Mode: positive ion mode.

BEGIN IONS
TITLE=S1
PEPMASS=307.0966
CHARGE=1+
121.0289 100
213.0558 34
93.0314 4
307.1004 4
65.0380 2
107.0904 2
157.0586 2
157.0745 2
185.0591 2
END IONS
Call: Ion C19H15O4+, likely [M+H]+ of C19H14O4; structure open. Likely class: Benzene and substituted derivatives. tR 12 s.
Chance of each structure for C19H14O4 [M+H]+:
  O=C(c1ccc(O)cc1)c1ccc(O)cc1-c1ccc(O)cc1, p=11%
  [4-(4-hydroxyphenoxy)phenyl]-(4-hydroxyphenyl)methanone, O=C(c1ccc(O)cc1)c1ccc(Oc2ccc(O)cc2)cc1, p=4%
  O=C(c1ccc(O)cc1)c1ccc(O)c(-c2ccc(O)cc2)c1, p=3%
  other, p=82%
Peak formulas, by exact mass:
  121.0289: C7H5O2+ (loss of C12H10O2)
  213.0558: C13H9O3+ (loss of C6H6O)

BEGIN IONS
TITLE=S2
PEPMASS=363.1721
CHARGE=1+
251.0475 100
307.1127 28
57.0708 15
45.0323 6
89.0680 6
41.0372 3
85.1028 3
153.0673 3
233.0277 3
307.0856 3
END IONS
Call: Ion C20H28O4P+, likely [M+H]+ of C20H27O4P; structure open. Likely class: Organic phosphoric acids and derivatives. tR 24 s.
Chance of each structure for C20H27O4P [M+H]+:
  bis(4-tert-butylphenyl) hydrogen phosphate, CC(C)(C)c1ccc(OP(=O)(O)Oc2ccc(C(C)(C)C)cc2)cc1, p=46%
  bis(2-tert-butylphenyl) hydrogen phosphate, CC(C)(C)c1ccccc1OP(=O)(O)Oc1ccccc1C(C)(C)C, p=5%
  other, p=49%
Peak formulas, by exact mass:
  45.0323: C2H5O+
  57.0708: C4H9+
  251.0475: C12H12O4P+ (loss of C8H16)

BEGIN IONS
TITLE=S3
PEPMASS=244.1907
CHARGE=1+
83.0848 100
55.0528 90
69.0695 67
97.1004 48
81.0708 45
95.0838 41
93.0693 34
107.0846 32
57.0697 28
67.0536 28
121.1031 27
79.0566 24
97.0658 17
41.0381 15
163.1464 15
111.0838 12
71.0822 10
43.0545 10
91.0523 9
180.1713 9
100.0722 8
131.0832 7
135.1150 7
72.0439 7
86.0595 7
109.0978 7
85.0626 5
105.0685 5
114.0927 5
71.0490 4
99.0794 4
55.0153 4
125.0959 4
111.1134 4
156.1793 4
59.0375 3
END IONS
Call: Ion formula C13H26NO3+; adduct and structure open. tR 30 s.
Peak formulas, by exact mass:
  41.0381: C3H5+
  43.0545: C3H7+
  55.0528: C4H7+ (loss of C9H19NO3)
  57.0697: C4H9+ (loss of C9H17NO3)
  67.0536: C5H7+ (loss of C8H19NO3)
  69.0695: C5H9+ (loss of C8H17NO3)
  71.0490: C4H7O+ (loss of C9H19NO2)
  72.0439: C3H6NO+ (loss of C10H20O2)
  81.0708: C6H9+ (loss of C7H17NO3)
  83.0848: C6H11+ (loss of C7H15NO3)
  86.0595: C4H8NO+ (loss of C9H18O2)
  93.0693: C7H9+ (loss of C6H17NO3)
  97.0658: C6H9O+ (loss of C7H17NO2)
  97.1004: C7H13+ (loss of C6H13NO3)
  99.0794: C6H11O+ (loss of C7H15NO2)
  105.0685: C8H9+ (loss of C5H17NO3)
  107.0846: C8H11+ (loss of C5H15NO3)
  163.1464: C12H19+ (loss of CH7NO3)

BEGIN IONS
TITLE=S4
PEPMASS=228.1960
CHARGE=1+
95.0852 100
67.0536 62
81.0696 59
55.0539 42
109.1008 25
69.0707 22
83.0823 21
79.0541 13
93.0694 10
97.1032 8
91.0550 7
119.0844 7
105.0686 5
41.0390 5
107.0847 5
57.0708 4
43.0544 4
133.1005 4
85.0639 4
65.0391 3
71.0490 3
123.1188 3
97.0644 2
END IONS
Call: Ion formula C13H26NO2+; adduct and structure open. tR 31 s.
Peak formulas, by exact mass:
  41.0390: C3H5+ (loss of C10H21NO2)
  43.0544: C3H7+ (loss of C10H19NO2)
  55.0539: C4H7+ (loss of C9H19NO2)
  57.0708: C4H9+ (loss of C9H17NO2)
  67.0536: C5H7+ (loss of C8H19NO2)
  69.0707: C5H9+ (loss of C8H17NO2)
  79.0541: C6H7+ (loss of C7H19NO2)
  81.0696: C6H9+ (loss of C7H17NO2)
  91.0550: C7H7+ (loss of C6H19NO2)
  93.0694: C7H9+ (loss of C6H17NO2)
  95.0852: C7H11+ (loss of C6H15NO2)
  105.0686: C8H9+ (loss of C5H17NO2)
  107.0847: C8H11+ (loss of C5H15NO2)
  109.1008: C8H13+ (loss of C5H13NO2)
  119.0844: C9H11+ (loss of C4H15NO2)

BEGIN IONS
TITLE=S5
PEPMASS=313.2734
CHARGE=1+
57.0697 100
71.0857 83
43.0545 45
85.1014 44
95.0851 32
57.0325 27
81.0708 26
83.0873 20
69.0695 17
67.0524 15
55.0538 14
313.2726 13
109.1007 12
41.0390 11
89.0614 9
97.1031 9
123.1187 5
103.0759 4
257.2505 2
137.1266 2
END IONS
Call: Ion formula C19H37O3+; adduct and structure open. tR 32 s.
Peak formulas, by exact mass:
  41.0390: C3H5+
  43.0545: C3H7+
  55.0538: C4H7+
  57.0325: C3H5O+
  57.0697: C4H9+
  69.0695: C5H9+
  71.0857: C5H11+
  81.0708: C6H9+
  85.1014: C6H13+
  95.0851: C7H11+
  109.1007: C8H13+
  313.2726: C19H37O3+ precursor

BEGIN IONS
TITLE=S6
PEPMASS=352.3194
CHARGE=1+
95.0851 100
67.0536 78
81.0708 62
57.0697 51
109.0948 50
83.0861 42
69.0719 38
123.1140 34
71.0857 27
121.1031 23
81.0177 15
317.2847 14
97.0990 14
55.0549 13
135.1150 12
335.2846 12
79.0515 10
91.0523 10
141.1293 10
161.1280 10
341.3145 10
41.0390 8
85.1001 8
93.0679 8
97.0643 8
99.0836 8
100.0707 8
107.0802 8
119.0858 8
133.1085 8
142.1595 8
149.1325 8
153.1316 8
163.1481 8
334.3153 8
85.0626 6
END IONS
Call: Ion formula C22H42NO2+; adduct and structure open. tR 32 s.
Peak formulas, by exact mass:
  41.0390: C3H5+
  55.0549: C4H7+
  57.0697: C4H9+
  67.0536: C5H7+
  71.0857: C5H11+
  81.0708: C6H9+
  83.0861: C6H11+
  85.1001: C6H13+
  95.0851: C7H11+
  97.0643: C6H9O+
  119.0858: C9H11+
  142.1595: C9H20N+
  149.1325: C11H17+
  163.1481: C12H19+ (loss of C10H23NO2)
  317.2847: C22H37O+ (loss of H2O + NH3)

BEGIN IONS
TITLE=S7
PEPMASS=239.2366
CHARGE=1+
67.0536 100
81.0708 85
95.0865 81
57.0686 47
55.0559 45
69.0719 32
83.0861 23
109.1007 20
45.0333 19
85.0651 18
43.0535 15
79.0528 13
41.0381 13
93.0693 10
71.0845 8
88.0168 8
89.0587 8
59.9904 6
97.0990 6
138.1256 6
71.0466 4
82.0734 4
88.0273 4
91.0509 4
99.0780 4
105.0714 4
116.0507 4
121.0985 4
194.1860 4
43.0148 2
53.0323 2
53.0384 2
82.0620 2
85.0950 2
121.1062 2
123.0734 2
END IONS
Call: Ion formula C16H31O+; adduct and structure open. tR 32 s.
Peak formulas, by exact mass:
  41.0381: C3H5+ (loss of C13H26O)
  43.0535: C3H7+ (loss of C13H24O)
  45.0333: C2H5O+ (loss of C14H26)
  57.0686: C4H9+ (loss of C12H22O)
  67.0536: C5H7+ (loss of C11H24O)
  71.0845: C5H11+ (loss of C11H20O)
  79.0528: C6H7+ (loss of C10H24O)
  81.0708: C6H9+ (loss of C10H22O)
  83.0861: C6H11+ (loss of C10H20O)
  85.0651: C5H9O+ (loss of C11H22)
  93.0693: C7H9+ (loss of C9H22O)
  95.0865: C7H11+ (loss of C9H20O)
  109.1007: C8H13+ (loss of C8H18O)

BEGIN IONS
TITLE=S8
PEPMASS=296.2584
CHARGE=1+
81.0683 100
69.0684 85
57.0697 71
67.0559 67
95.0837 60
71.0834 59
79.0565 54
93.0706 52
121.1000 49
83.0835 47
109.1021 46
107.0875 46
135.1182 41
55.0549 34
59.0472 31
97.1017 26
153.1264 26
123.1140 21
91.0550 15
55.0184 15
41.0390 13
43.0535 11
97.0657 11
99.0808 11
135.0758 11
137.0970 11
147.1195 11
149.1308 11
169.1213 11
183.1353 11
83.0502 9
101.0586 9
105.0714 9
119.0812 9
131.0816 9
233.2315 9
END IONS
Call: Ion formula C18H34NO2+; adduct and structure open. tR 32 s.
Peak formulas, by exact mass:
  41.0390: C3H5+
  43.0535: C3H7+
  55.0184: C3H3O+
  55.0549: C4H7+
  57.0697: C4H9+
  69.0684: C5H9+
  81.0683: C6H9+
  83.0502: C5H7O+
  91.0550: C7H7+
  93.0706: C7H9+
  97.0657: C6H9O+ (loss of C12H25NO)
  97.1017: C7H13+ (loss of C11H21NO2)
  99.0808: C6H11O+ (loss of C12H23NO)
  101.0586: C5H9O2+ (loss of C13H25N)
  109.1021: C8H13+ (loss of C10H21NO2)
  121.1000: C9H13+ (loss of C9H21NO2)
  137.0970: C9H13O+ (loss of C9H21NO)
  149.1308: C11H17+ (loss of C7H17NO2)
  153.1264: C10H17O+ (loss of C8H17NO)
  169.1213: C10H17O2+ (loss of C8H17N)

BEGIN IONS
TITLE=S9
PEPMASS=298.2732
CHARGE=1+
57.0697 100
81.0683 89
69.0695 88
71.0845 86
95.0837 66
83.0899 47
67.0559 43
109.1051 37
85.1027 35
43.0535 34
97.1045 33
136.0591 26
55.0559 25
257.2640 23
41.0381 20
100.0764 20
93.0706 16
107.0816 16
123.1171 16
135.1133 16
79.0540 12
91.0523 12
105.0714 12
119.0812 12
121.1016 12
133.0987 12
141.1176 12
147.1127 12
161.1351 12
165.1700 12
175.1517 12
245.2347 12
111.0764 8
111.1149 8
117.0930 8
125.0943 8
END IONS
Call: Ion formula C18H36NO2+; adduct and structure open. This ion alone may not settle the call. tR 32 s.
Peak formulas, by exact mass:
  41.0381: C3H5+
  43.0535: C3H7+
  57.0697: C4H9+
  69.0695: C5H9+
  71.0845: C5H11+
  79.0540: C6H7+
  81.0683: C6H9+
  93.0706: C7H9+
  100.0764: C5H10NO+ (loss of C13H26O)
  121.1016: C9H13+ (loss of C9H23NO2)
  123.1171: C9H15+ (loss of C9H21NO2)

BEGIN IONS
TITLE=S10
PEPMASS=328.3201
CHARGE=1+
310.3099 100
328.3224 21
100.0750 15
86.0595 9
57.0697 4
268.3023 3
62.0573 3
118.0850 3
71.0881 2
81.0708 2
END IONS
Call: Ion C20H42NO2+, likely [M+H]+ of C20H41NO2; structure open. tR 32 s.
Peak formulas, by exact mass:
  57.0697: C4H9+
  86.0595: C4H8NO+
  100.0750: C5H10NO+
  310.3099: C20H40NO+ (loss of H2O)
  328.3224: C20H42NO2+ precursor

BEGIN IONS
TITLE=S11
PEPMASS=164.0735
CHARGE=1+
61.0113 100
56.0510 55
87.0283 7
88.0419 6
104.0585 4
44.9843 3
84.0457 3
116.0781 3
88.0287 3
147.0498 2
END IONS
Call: Ion formula C6H14NO2S+; adduct and structure open. tR 34 s.
Peak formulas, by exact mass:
  61.0113: C2H5S+ (loss of C4H9NO2)

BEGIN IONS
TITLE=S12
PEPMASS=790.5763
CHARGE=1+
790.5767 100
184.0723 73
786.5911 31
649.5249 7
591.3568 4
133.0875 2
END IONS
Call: [M+H]+ of PC O-38:7, C46H80NO7P (rule-based lipid annotation). tR 34 s.
Peak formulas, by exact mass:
  184.0723: C5H15NO4P+
  790.5767: C46H81NO7P+ precursor

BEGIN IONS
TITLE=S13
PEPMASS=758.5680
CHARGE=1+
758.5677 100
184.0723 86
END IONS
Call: Ion C42H81NO8P+, likely [M+H]+ of C42H80NO8P; structure open. tR 35 s.
Peak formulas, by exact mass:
  184.0723: C5H15NO4P+
  758.5677: C42H81NO8P+ precursor

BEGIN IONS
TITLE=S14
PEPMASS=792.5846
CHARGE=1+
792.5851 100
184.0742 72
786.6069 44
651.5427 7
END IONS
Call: ether phosphatidylcholine; PC O-38:6; C46H82NO7P; [M+H]+. tR 35 s.
Peak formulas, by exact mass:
  651.5427: C40H76O4P+ (loss of C6H7NO3)
  792.5851: C46H83NO7P+ precursor

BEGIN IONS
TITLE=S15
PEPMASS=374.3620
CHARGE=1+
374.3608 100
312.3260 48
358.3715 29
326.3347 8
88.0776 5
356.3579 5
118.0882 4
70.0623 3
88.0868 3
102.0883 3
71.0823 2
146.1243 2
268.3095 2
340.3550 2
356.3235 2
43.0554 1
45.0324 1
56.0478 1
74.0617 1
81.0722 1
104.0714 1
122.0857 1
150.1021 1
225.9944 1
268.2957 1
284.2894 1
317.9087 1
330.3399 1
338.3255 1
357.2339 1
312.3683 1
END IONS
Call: Ion formula C22H48NO3+; adduct and structure open. This ion alone may not settle the call. tR 36 s.
Peak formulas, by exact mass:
  312.3260: C20H42NO+ (loss of C2H6O2)
  374.3608: C22H48NO3+ precursor

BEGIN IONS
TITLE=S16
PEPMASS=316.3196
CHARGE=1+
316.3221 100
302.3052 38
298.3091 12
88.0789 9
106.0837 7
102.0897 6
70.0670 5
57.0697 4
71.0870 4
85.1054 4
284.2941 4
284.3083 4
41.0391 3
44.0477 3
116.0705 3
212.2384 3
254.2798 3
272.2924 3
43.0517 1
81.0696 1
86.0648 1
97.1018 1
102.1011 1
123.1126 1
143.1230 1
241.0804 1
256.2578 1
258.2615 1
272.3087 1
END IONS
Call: Ion formula C19H42NO2+; adduct and structure open. tR 37 s.
Peak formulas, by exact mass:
  41.0391: C3H5+
  57.0697: C4H9+
  212.2384: C14H30N+ (loss of C5H12O2)
  272.2924: C17H38NO+ (loss of C2H4O)
  284.2941: C18H38NO+ (loss of CH4O)
  298.3091: C19H40NO+ (loss of H2O)
  302.3052: C18H40NO2+ (loss of CH2)
  316.3221: C19H42NO2+ precursor

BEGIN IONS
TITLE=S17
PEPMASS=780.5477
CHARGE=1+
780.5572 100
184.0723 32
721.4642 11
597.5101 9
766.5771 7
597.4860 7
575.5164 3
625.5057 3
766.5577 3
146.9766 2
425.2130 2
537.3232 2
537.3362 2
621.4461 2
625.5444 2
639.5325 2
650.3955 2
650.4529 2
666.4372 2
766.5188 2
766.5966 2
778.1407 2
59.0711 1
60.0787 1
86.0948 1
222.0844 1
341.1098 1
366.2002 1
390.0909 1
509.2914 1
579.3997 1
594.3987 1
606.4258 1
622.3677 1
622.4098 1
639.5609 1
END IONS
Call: Ion formula C42H80NNaO8P+; adduct and structure open. This ion alone may not settle the call. tR 37 s.
Peak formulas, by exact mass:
  650.4529: C35H66NNaO6P+ (loss of C7H14O2)
  780.5572: C42H80NNaO8P+ precursor

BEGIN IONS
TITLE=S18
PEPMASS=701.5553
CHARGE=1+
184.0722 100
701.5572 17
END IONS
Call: Ion C39H78N2O6P+, likely [M+H]+ of C39H77N2O6P; structure open. tR 39 s.
Peak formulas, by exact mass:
  184.0722: C5H15NO4P+
  701.5572: C39H78N2O6P+ precursor

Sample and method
Organism or sample type: Homo sapiens
Mass spectrometer: ABI Sciex 6600 TripleTOF
Sample metadata: strain: PLC/PRF/5 (PLC) hepatocellular carcinoma cell line; material: Cultured cells; genotype: wild type; chromatography: HILIC; ACQUITY UPLC BEH Amide (100 x 2.1mm,1.7um)
Project: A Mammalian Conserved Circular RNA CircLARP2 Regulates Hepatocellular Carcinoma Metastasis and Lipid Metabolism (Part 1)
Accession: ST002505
